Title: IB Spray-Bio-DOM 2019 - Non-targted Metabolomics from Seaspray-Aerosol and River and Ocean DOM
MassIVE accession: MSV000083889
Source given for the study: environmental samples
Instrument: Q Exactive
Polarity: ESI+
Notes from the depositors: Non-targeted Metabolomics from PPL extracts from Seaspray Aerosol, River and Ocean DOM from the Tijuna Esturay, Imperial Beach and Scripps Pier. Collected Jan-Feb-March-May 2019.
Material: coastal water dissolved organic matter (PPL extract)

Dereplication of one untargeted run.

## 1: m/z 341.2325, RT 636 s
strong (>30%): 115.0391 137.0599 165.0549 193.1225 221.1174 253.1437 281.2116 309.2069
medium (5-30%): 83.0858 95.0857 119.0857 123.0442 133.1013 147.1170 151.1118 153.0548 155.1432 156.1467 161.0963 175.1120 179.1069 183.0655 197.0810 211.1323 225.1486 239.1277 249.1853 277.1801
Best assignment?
C19H33O5+; most likely C19H32O5 as [M+H]+. No structure assigned.
Fragment ions: 83.0858 = C6H11+; 95.0857 = C7H11+; 115.0391 = C5H7O3+; 119.0857 = C9H11+; 123.0442 = C7H7O2+; 133.1013 = C10H13+; 137.0599 = C8H9O2+; 147.1170 = C11H15+ (C8H18O5 lost); 151.1118 = C10H15O+ (C9H18O4 lost); 153.0548 = C8H9O3+ (C11H24O2 lost); 155.1432 = C10H19O+ (C9H14O4 lost); 161.0963 = C11H13O+ (C8H20O4 lost); 165.0549 = C9H9O3+ (C10H24O2 lost); 175.1120 = C12H15O+ (C7H18O4 lost); 179.1069 = C11H15O2+ (C8H18O3 lost); 183.0655 = C9H11O4+ (C10H22O lost); 193.1225 = C12H17O2+ (C7H16O3 lost); 197.0810 = C10H13O4+ (C9H20O lost); 211.1323 = C12H19O3+ (C7H14O2 lost); 225.1486 = C13H21O3+ (C6H12O2 lost); 239.1277 = C13H19O4+ (C6H14O lost); 249.1853 = C16H25O2+ (C3H8O3 lost); 253.1437 = C14H21O4+ (C5H12O lost); 277.1801 = C17H25O3+ (C2H8O2 lost); 281.2116 = C17H29O3+ (C2H4O2 lost); 309.2069 = C18H29O4+ (CH4O lost)

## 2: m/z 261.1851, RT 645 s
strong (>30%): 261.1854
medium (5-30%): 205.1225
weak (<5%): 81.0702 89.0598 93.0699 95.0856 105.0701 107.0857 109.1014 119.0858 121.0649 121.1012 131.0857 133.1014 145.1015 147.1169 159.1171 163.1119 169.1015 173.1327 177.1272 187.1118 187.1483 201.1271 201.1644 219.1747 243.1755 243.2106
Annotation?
Composition C17H25O2+; not identified further.
Fragment ions: 81.0702 = C6H9+ (C11H16O2 lost); 93.0699 = C7H9+ (C10H16O2 lost); 95.0856 = C7H11+ (C10H14O2 lost); 105.0701 = C8H9+ (C9H16O2 lost); 107.0857 = C8H11+ (C9H14O2 lost); 109.1014 = C8H13+ (C9H12O2 lost); 119.0858 = C9H11+ (C8H14O2 lost); 121.0649 = C8H9O+ (C9H16O lost); 121.1012 = C9H13+ (C8H12O2 lost); 131.0857 = C10H11+ (C7H14O2 lost); 133.1014 = C10H13+ (C7H12O2 lost); 145.1015 = C11H13+ (C6H12O2 lost); 147.1169 = C11H15+ (C6H10O2 lost); 159.1171 = C12H15+ (C5H10O2 lost); 163.1119 = C11H15O+ (C6H10O lost); 173.1327 = C13H17+ (C4H8O2 lost); 177.1272 = C12H17O+ (C5H8O lost); 187.1118 = C13H15O+ (C4H10O lost); 187.1483 = C14H19+ (C3H6O2 lost); 201.1271 = C14H17O+ (C3H8O lost); 201.1644 = C15H21+ (C2H4O2 lost); 205.1225 = C13H17O2+ (C4H8 lost); 219.1747 = C15H23O+ (C2H2O lost); 243.1755 = C17H23O+ (H2O lost); 261.1854 = precursor

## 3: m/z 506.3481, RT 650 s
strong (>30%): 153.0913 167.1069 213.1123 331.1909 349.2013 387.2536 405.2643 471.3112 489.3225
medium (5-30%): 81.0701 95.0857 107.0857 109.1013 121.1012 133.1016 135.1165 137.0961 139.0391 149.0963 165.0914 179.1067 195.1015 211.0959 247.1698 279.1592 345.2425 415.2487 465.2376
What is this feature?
C29H48NO6+; most likely C29H44O6 as [M+NH4]+. No structure assigned.
Fragment ions: 81.0701 = C6H9+; 95.0857 = C7H11+; 107.0857 = C8H11+; 109.1013 = C8H13+; 121.1012 = C9H13+; 133.1016 = C10H13+; 135.1165 = C10H15+; 137.0961 = C9H13O+; 139.0391 = C7H7O3+; 149.0963 = C10H13O+; 153.0913 = C9H13O2+; 165.0914 = C10H13O2+; 167.1069 = C10H15O2+; 179.1067 = C11H15O2+; 195.1015 = C11H15O3+; 211.0959 = C11H15O4+; 213.1123 = C11H17O4+; 247.1698 = C16H23O2+; 279.1592 = C16H23O4+; 331.1909 = C20H27O4+ (C9H21NO2 lost); 345.2425 = C22H33O3+ (C7H15NO3 lost); 349.2013 = C20H29O5+ (C9H19NO lost); 387.2536 = C24H35O4+ (C5H13NO2 lost); 405.2643 = C24H37O5+ (C5H11NO lost); 471.3112 = C29H43O5+ (H2O + NH3 lost); 489.3225 = C29H45O6+ (NH3 lost)

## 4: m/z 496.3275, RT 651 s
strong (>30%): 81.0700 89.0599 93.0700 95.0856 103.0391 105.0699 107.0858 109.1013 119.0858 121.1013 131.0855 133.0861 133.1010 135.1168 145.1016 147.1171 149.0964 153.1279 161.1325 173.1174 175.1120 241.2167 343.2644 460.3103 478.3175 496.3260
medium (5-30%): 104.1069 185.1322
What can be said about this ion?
Composition C27H46NO7+; not identified further.
Fragment ions: 81.0700 = C6H9+; 93.0700 = C7H9+; 95.0856 = C7H11+; 103.0391 = C4H7O3+; 104.1069 = C5H14NO+; 105.0699 = C8H9+; 107.0858 = C8H11+; 109.1013 = C8H13+; 119.0858 = C9H11+; 121.1013 = C9H13+; 131.0855 = C10H11+; 133.1010 = C10H13+; 135.1168 = C10H15+; 145.1016 = C11H13+; 147.1171 = C11H15+; 149.0964 = C10H13O+; 153.1279 = C10H17O+; 161.1325 = C12H17+; 173.1174 = C9H17O3+; 175.1120 = C12H15O+; 185.1322 = C14H17+; 241.2167 = C15H29O2+; 343.2644 = C23H35O2+ (C4H11NO5 lost); 478.3175 = C27H44NO6+ (H2O lost); 496.3260 = precursor

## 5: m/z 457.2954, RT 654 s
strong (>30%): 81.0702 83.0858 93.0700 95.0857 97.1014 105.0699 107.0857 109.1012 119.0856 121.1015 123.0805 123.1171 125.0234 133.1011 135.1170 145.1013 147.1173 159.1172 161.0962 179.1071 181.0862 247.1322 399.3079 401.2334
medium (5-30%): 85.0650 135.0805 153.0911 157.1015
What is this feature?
Composition C28H41O5+; not identified further.
Fragment ions: 81.0702 = C6H9+; 83.0858 = C6H11+; 85.0650 = C5H9O+; 93.0700 = C7H9+; 95.0857 = C7H11+; 97.1014 = C7H13+; 105.0699 = C8H9+; 107.0857 = C8H11+; 109.1012 = C8H13+; 119.0856 = C9H11+; 121.1015 = C9H13+; 123.0805 = C8H11O+; 123.1171 = C9H15+; 125.0234 = C6H5O3+; 133.1011 = C10H13+; 135.0805 = C9H11O+; 135.1170 = C10H15+; 145.1013 = C11H13+; 147.1173 = C11H15+; 153.0911 = C9H13O2+; 157.1015 = C12H13+; 159.1172 = C12H15+; 161.0962 = C11H13O+; 179.1071 = C11H15O2+; 181.0862 = C10H13O3+; 247.1322 = C15H19O3+; 401.2334 = C24H33O5+ (C4H8 lost)
